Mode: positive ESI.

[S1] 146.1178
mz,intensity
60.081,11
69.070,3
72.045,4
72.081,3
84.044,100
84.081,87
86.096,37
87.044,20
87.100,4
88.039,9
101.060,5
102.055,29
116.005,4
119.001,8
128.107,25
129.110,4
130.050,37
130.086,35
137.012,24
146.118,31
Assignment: Composition C7H16NO2+; not identified further. It comes off at 15 s.
Annotated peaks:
  146.118: precursor
  130.086: C6H12NO2+ (loss of CH4)
  128.107: C7H14NO+ (loss of H2O)
  102.055: C4H8NO2+ (loss of C3H8)
  101.060: C5H9O2+ (loss of C2H7N)
  88.039: C3H6NO2+ (loss of C4H10)
  87.044: C4H7O2+ (loss of C3H9N)
  86.096: C5H12N+ (loss of C2H4O2)
  84.081: C5H10N+ (loss of C2H6O2)
  84.044: C4H6NO+ (loss of C3H10O)
  72.045: C3H6NO+ (loss of C4H10O)
  60.081: C3H10N+ (loss of C4H6O2)

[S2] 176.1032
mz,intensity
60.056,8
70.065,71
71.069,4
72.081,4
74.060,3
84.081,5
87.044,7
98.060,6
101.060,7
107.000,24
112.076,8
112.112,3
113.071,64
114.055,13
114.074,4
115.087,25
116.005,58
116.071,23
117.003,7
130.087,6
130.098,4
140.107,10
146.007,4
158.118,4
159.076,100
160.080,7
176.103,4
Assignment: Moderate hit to Citrulline, NC(=O)NCCCC(N)C(=O)O; C6H13N3O3 as [M+H]+. The formula is firmer than the structure. (Organic acids and derivatives / Carboxylic acids and derivatives). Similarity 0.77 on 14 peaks. It comes off at 17 s.
Annotated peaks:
  176.103: precursor
  159.076: C6H11N2O3+ (loss of NH3)
  130.098: C5H12N3O+ (loss of CH2O2)
  116.071: C5H10NO2+ (loss of CH4N2O)
  115.087: C5H11N2O+ (loss of CH3NO2)
  114.055: C5H8NO2+ (loss of CH6N2O)
  113.071: C5H9N2O+ (loss of CH5NO2)
  70.065: C4H8N+

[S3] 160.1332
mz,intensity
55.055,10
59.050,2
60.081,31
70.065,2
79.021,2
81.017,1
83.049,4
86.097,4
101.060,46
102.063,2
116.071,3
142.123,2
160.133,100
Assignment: Composition C8H18NO2+; not identified further. It comes off at 17 s.
Annotated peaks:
  160.133: precursor
  142.123: C8H16NO+ (loss of H2O)
  116.071: C5H10NO2+ (loss of C3H8)
  101.060: C5H9O2+ (loss of C3H9N)
  86.097: C5H12N+ (loss of C3H6O2)
  83.049: C5H7O+ (loss of C3H11NO)
  60.081: C3H10N+
  55.055: C4H7+

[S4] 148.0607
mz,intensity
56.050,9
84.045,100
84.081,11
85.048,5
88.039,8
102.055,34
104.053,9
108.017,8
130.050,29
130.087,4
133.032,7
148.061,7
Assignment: Level 2: glutamic acid | C5H9NO4 | [M+H]+ | C(=O)(O)C(N)CCC(=O)O. (Organic acids and derivatives > Carboxylic acids and derivatives). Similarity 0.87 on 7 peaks. It comes off at 18 s.
Annotated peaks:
  148.061: precursor
  130.050: C5H8NO3+ (loss of H2O)
  102.055: C4H8NO2+ (loss of CH2O2)
  84.045: C4H6NO+ (loss of CH2O2 + H2O)
  56.050: C3H6N+ (loss of C2H4O4)

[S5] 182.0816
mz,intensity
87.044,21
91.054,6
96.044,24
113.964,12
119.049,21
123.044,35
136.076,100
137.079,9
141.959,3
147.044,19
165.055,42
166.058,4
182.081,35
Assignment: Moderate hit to Tyrosine, NC(Cc1ccc(O)cc1)C(=O)O; C9H11NO3 as [M+H]+. The formula is firmer than the structure. Class: Organic acids and derivatives / Carboxylic acids and derivatives. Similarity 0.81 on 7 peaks. It comes off at 18 s.
Annotated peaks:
  182.081: precursor
  165.055: C9H9O3+ (loss of NH3)
  147.044: C9H7O2+ (loss of H2O + NH3)
  136.076: C8H10NO+ (loss of CH2O2)
  123.044: C7H7O2+ (loss of C2H5NO)
  119.049: C8H7O+ (loss of CH5NO2)
  91.054: C7H7+ (loss of C2H5NO3)

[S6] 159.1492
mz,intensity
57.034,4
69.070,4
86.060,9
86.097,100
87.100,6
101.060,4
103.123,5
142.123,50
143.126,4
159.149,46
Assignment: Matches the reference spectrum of C3:0 Cadaverine. Formula C8H18N2O, ion [M+H]+, structure CCC(=O)NCCCCCN. It comes off at 20 s.
Annotated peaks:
  159.149: precursor
  142.123: C8H16NO+ (loss of NH3)
  103.123: C5H15N2+ (loss of C3H4O)
  86.097: C5H12N+ (loss of C3H7NO)
  86.060: C4H8NO+ (loss of C4H11N)
  69.070: C5H9+ (loss of C3H10N2O)
  57.034: C3H5O+

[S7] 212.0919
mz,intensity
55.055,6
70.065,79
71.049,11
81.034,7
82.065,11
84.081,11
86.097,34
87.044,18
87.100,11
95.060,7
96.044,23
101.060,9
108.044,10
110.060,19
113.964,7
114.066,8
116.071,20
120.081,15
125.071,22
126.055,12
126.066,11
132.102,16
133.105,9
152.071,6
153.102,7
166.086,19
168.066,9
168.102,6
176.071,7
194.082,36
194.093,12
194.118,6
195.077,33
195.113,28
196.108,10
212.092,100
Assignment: Ion C10H14NO4+, likely [M+H]+ of C10H13NO4; structure open. It comes off at 21 s.
Candidates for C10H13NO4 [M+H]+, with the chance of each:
  4-[2-formyl-5-(hydroxymethyl)pyrrol-1-yl]butanoic acid, O=Cc1ccc(CO)n1CCCC(=O)O: 0.12
  none of these: 0.88
Annotated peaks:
  212.092: precursor
  194.082: C10H12NO3+ (loss of H2O)
  176.071: C10H10NO2+ (loss of 2 H2O)
  168.102: C9H14NO2+ (loss of CO2)
  168.066: C8H10NO3+ (loss of C2H4O)
  166.086: C9H12NO2+ (loss of CH2O2)
  152.071: C8H10NO2+ (loss of C2H4O2)
  126.055: C6H8NO2+ (loss of C4H6O2)
  120.081: C8H10N+ (loss of C2H4O4)
  116.071: C5H10NO2+ (loss of C5H4O2)
  110.060: C6H8NO+
  108.044: C6H6NO+
  101.060: C5H9O2+
  96.044: C5H6NO+
  87.044: C4H7O2+
  84.081: C5H10N+
  82.065: C5H8N+
  81.034: C5H5O+
  71.049: C4H7O+
  70.065: C4H8N+
  55.055: C4H7+

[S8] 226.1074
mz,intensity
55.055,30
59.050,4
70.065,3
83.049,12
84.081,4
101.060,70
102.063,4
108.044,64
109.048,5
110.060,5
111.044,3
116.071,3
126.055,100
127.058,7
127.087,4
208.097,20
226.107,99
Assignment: Ion C11H16NO4+, likely [M+H]+ of C11H15NO4; structure open. It comes off at 22 s.
Annotated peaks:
  226.107: precursor
  208.097: C11H14NO3+ (loss of H2O)
  126.055: C6H8NO2+
  110.060: C6H8NO+
  108.044: C6H6NO+
  101.060: C5H9O2+
  84.081: C5H10N+
  83.049: C5H7O+
  59.050: C3H7O+
  55.055: C4H7+

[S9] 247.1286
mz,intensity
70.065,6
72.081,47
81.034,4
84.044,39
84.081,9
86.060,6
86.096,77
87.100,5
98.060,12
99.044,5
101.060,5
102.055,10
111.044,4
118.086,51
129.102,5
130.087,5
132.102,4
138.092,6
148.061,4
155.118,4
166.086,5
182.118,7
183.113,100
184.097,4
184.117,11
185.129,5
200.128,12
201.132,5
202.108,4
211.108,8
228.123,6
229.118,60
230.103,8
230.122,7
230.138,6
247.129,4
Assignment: Ion C10H19N2O5+, likely [M+H]+ of C10H18N2O5; structure open. Likely class: Carboxylic acids and derivatives. It comes off at 23 s.
Candidates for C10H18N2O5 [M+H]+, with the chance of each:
  H-glu-val-oh, CC(C)C(NC(=O)C(N)CCC(=O)O)C(=O)O: 0.49
  gamma-glutamylvaline, CC(C)C(NC(=O)CCC(N)C(=O)O)C(=O)O: 0.09
  none of these: 0.42
Annotated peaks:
  247.129: precursor
  230.103: C10H16NO5+ (loss of NH3)
  229.118: C10H17N2O4+ (loss of H2O)
  211.108: C10H15N2O3+ (loss of 2 H2O)
  202.108: C9H16NO4+ (loss of CH3NO)
  185.129: C9H17N2O2+ (loss of CH2O3)
  184.097: C9H14NO3+ (loss of CH5NO2)
  183.113: C9H15N2O2+ (loss of CH2O2 + H2O)
  166.086: C9H12NO2+ (loss of CH7NO3)
  155.118: C8H15N2O+ (loss of C2H4O4)
  148.061: C5H10NO4+ (loss of C5H9NO)
  138.092: C8H12NO+
  132.102: C6H14NO2+
  130.087: C6H12NO2+
  129.102: C6H13N2O+
  118.086: C5H12NO2+
  111.044: C6H7O2+
  102.055: C4H8NO2+
  101.060: C5H9O2+
  99.044: C5H7O2+
  98.060: C5H8NO+
  86.096: C5H12N+
  86.060: C4H8NO+
  84.081: C5H10N+
  84.044: C4H6NO+
  81.034: C5H5O+
  72.081: C4H10N+
  70.065: C4H8N+

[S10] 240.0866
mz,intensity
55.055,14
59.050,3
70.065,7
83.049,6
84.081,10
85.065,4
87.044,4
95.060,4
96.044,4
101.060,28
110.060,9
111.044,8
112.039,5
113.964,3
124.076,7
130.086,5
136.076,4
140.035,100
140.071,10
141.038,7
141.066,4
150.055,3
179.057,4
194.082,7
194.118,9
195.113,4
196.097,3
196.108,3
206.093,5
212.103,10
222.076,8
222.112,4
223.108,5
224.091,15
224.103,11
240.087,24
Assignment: Ion C11H14NO5+, likely [M+H]+ of C11H13NO5; structure open. Likely class: Pyridines and derivatives. It comes off at 23 s.
Annotated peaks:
  240.087: precursor
  222.076: C11H12NO4+ (loss of H2O)
  194.082: C10H12NO3+ (loss of CH2O2)
  140.071: C7H10NO2+
  140.035: C6H6NO3+
  124.076: C7H10NO+
  112.039: C5H6NO2+
  111.044: C6H7O2+
  110.060: C6H8NO+
  101.060: C5H9O2+
  87.044: C4H7O2+
  85.065: C5H9O+
  84.081: C5H10N+
  83.049: C5H7O+
  70.065: C4H8N+
  55.055: C4H7+

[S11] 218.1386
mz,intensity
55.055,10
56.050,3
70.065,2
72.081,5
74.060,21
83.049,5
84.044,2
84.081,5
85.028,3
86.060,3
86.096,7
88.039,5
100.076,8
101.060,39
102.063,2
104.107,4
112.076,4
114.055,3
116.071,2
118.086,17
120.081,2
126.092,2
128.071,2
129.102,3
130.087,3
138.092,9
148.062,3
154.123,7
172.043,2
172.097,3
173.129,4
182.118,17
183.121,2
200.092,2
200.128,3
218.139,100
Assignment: Composition C10H20NO4+; not identified further. It comes off at 24 s.
Annotated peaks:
  218.139: precursor
  200.128: C10H18NO3+ (loss of H2O)
  182.118: C10H16NO2+ (loss of 2 H2O)
  172.097: C8H14NO3+ (loss of C2H6O)
  154.123: C9H16NO+ (loss of CH2O2 + H2O)
  138.092: C8H12NO+ (loss of C2H8O3)
  130.087: C6H12NO2+ (loss of C4H8O2)
  128.071: C6H10NO2+ (loss of C4H10O2)
  126.092: C7H12NO+ (loss of C3H8O3)
  120.081: C8H10N+ (loss of C2H10O4)
  118.086: C5H12NO2+
  116.071: C5H10NO2+
  114.055: C5H8NO2+
  112.076: C6H10NO+
  104.107: C5H14NO+
  101.060: C5H9O2+
  100.076: C5H10NO+
  88.039: C3H6NO2+
  86.096: C5H12N+
  86.060: C4H8NO+
  85.028: C4H5O2+
  84.081: C5H10N+
  84.044: C4H6NO+
  83.049: C5H7O+
  74.060: C3H8NO+
  72.081: C4H10N+
  70.065: C4H8N+
  56.050: C3H6N+
  55.055: C4H7+

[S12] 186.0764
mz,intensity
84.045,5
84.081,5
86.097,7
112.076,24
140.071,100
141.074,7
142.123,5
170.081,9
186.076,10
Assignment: Composition C8H12NO4+; not identified further. It comes off at 25 s.
Annotated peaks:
  186.076: precursor
  140.071: C7H10NO2+ (loss of CH2O2)
  112.076: C6H10NO+ (loss of C2H2O3)
  86.097: C5H12N+ (loss of C3O4)
  84.081: C5H10N+
  84.045: C4H6NO+

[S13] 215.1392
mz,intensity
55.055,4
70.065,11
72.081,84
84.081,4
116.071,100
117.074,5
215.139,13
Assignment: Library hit: Valylproline; C10H18N2O3; [M+H]+; CC(C)C(N)C(=O)N1CCCC1C(=O)O. (Organic acids and derivatives > Carboxylic acids and derivatives). It comes off at 25 s.
Annotated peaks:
  215.139: precursor
  116.071: C5H10NO2+ (loss of C5H9NO)
  84.081: C5H10N+
  72.081: C4H10N+ valine immonium
  70.065: C4H8N+ pyrrolinium (proline/pyrrolidine immonium)
  55.055: C4H7+

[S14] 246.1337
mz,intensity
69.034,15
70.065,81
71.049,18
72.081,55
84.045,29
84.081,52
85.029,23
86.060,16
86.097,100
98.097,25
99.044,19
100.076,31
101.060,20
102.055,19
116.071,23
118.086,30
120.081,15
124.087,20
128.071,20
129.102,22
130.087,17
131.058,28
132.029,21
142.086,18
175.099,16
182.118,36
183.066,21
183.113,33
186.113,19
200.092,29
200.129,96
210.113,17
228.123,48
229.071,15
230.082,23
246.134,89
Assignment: Composition C11H20NO5+; not identified further. Likely class: Carboxylic acids and derivatives. It comes off at 26 s.
Annotated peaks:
  246.134: precursor
  228.123: C11H18NO4+ (loss of H2O)
  210.113: C11H16NO3+ (loss of 2 H2O)
  200.129: C10H18NO3+ (loss of CH2O2)
  200.092: C9H14NO4+ (loss of C2H6O)
  186.113: C9H16NO3+ (loss of C2H4O2)
  183.066: C9H11O4+ (loss of C2H9NO)
  182.118: C10H16NO2+ (loss of CH2O2 + H2O)
  175.099: C11H13NO+•
  142.086: C7H12NO2+
  132.029: C4H6NO4+
  130.087: C6H12NO2+
  128.071: C6H10NO2+
  120.081: C8H10N+
  118.086: C5H12NO2+
  116.071: C5H10NO2+
  102.055: C4H8NO2+
  101.060: C5H9O2+
  100.076: C5H10NO+
  99.044: C5H7O2+
  98.097: C6H12N+
  86.097: C5H12N+
  86.060: C4H8NO+
  85.029: C4H5O2+
  84.081: C5H10N+
  84.045: C4H6NO+
  72.081: C4H10N+
  71.049: C4H7O+
  70.065: C4H8N+
  69.034: C4H5O+

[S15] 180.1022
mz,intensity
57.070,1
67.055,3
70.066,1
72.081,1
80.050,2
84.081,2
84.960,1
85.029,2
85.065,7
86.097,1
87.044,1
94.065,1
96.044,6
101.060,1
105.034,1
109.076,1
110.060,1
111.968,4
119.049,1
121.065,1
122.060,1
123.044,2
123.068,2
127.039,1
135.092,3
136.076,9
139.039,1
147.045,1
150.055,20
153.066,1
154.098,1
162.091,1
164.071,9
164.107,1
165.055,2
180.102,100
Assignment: Composition C10H14NO2+; not identified further. It comes off at 27 s.
Annotated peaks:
  180.102: precursor
  164.071: C9H10NO2+ (loss of CH4)
  162.091: C10H12NO+ (loss of H2O)
  150.055: C8H8NO2+ (loss of C2H6)
  136.076: C8H10NO+ (loss of C2H4O)
  123.068: C7H9NO+•
  123.044: C7H7O2+ (loss of C3H7N)
  122.060: C7H8NO+ (loss of C3H6O)
  121.065: C8H9O+ (loss of C2H5NO)
  119.049: C8H7O+ (loss of C2H7NO)
  110.060: C6H8NO+ (loss of C4H6O)
  105.034: C7H5O+ (loss of C3H9NO)
  96.044: C5H6NO+ (loss of C5H8O)
  94.065: C6H8N+ (loss of C4H6O2)
  85.065: C5H9O+ (loss of C5H5NO)
  85.029: C4H5O2+ (loss of C6H9N)
  84.081: C5H10N+ (loss of C5H4O2)
  80.050: C5H6N+
  72.081: C4H10N+
  70.066: C4H8N+
  67.055: C5H7+
  57.070: C4H9+

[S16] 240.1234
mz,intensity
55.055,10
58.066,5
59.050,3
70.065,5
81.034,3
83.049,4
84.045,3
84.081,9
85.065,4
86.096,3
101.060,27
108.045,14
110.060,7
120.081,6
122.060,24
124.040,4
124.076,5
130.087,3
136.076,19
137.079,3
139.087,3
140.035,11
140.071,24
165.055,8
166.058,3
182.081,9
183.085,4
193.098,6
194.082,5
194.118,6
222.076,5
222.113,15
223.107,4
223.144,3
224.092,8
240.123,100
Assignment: Composition C12H18NO4+; not identified further. It comes off at 27 s.
Annotated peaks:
  240.123: precursor
  224.092: C11H14NO4+ (loss of CH4)
  222.113: C12H16NO3+ (loss of H2O)
  194.118: C11H16NO2+ (loss of CH2O2)
  194.082: C10H12NO3+ (loss of C2H6O)
  182.081: C9H12NO3+ (loss of C3H6O)
  165.055: C9H9O3+ (loss of C3H9NO)
  140.071: C7H10NO2+
  140.035: C6H6NO3+
  136.076: C8H10NO+
  130.087: C6H12NO2+
  124.076: C7H10NO+
  124.040: C6H6NO2+
  122.060: C7H8NO+
  120.081: C8H10N+
  110.060: C6H8NO+
  108.045: C6H6NO+
  101.060: C5H9O2+
  86.096: C5H12N+
  85.065: C5H9O+
  84.081: C5H10N+
  84.045: C4H6NO+
  83.049: C5H7O+
  81.034: C5H5O+
  70.065: C4H8N+
  59.050: C3H7O+
  58.066: C3H8N+
  55.055: C4H7+

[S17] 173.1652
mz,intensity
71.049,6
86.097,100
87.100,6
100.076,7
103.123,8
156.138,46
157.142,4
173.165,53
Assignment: Composition C9H21N2O+; not identified further. Likely class: Carboximidic acids and derivatives. It comes off at 28 s.
Annotated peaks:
  173.165: precursor
  156.138: C9H18NO+ (loss of NH3)
  103.123: C5H15N2+ (loss of C4H6O)
  100.076: C5H10NO+ (loss of C4H11N)
  86.097: C5H12N+ (loss of C4H9NO)
  71.049: C4H7O+

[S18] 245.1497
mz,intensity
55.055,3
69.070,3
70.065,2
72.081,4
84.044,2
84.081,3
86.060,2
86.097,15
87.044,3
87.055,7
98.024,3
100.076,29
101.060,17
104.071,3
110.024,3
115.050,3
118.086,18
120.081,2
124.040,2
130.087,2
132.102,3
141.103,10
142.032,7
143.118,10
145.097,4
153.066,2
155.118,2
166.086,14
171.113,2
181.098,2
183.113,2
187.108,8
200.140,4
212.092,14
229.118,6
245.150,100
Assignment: Composition C11H21N2O4+; not identified further. Likely class: Carboxylic acids and derivatives. It comes off at 31 s.
Annotated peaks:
  245.150: precursor
  229.118: C10H17N2O4+ (loss of CH4)
  187.108: C8H15N2O3+ (loss of C3H6O)
  183.113: C9H15N2O2+ (loss of C2H6O2)
  181.098: C9H13N2O2+ (loss of C2H8O2)
  171.113: C8H15N2O2+ (loss of C3H6O2)
  166.086: C9H12NO2+ (loss of C2H9NO2)
  155.118: C8H15N2O+ (loss of C3H6O3)
  145.097: C6H13N2O2+
  143.118: C7H15N2O+
  141.103: C7H13N2O+
  132.102: C6H14NO2+
  130.087: C6H12NO2+
  124.040: C6H6NO2+
  120.081: C8H10N+
  118.086: C5H12NO2+
  115.050: C4H7N2O2+
  110.024: C5H4NO2+
  104.071: C4H10NO2+
  101.060: C5H9O2+
  100.076: C5H10NO+
  98.024: C4H4NO2+
  87.055: C3H7N2O+
  87.044: C4H7O2+
  86.097: C5H12N+
  86.060: C4H8NO+
  84.081: C5H10N+
  84.044: C4H6NO+
  72.081: C4H10N+
  70.065: C4H8N+
  69.070: C5H9+
  55.055: C4H7+
